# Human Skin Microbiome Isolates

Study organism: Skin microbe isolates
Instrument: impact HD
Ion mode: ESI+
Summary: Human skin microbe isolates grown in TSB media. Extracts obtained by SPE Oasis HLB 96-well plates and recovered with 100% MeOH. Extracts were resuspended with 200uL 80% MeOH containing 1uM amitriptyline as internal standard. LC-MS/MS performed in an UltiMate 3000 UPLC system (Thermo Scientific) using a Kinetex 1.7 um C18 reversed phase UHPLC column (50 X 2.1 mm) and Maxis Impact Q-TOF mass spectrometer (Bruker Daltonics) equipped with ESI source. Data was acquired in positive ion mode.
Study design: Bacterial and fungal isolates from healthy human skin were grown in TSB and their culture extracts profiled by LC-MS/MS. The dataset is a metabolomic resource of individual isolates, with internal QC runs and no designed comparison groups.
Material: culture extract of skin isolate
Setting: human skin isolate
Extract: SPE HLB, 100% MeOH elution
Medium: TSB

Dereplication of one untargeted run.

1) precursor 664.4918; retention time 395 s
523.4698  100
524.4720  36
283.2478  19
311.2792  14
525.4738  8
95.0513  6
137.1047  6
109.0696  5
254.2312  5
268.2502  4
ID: Lipid: PE 30:0 (C35H70NO8P, [M+H]+). Only the total of carbons and double bonds is known.

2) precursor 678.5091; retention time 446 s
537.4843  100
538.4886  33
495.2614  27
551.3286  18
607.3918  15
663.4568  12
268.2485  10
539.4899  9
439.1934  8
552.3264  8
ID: Lipid: PE 31:0 (C36H72NO8P, [M+H]+). Only the total of carbons and double bonds is known.

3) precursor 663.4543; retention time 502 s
495.2625  100
551.3268  56 <C34H48O4P+>
439.1977  39
496.2646  33
607.3900  26 <C38H56O4P+>
552.3300  22
608.3937  15
440.2019  11
383.1340  10
663.4560  7 <C42H64O4P+ precursor>
ID: C42H63O4P, seen as [M+H]+. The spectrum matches Tris(2,4-di-tert-butylphenyl)phosphate, c1c(C(C)(C)C)ccc(OP(=O)(Oc2ccc(C(C)(C)C)cc2C(C)(C)C)Oc2ccc(C(C)(C)C)cc2C(C)(C)C)c1C(C)(C)C (MSI level 2). Compound class: Organic phosphoric acids and derivatives.

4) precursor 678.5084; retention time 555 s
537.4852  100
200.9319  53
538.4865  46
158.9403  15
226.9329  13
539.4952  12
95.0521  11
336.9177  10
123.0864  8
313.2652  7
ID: Lipid: PE 31:0 (C36H72NO8P, [M+H]+). Only the total of carbons and double bonds is known.
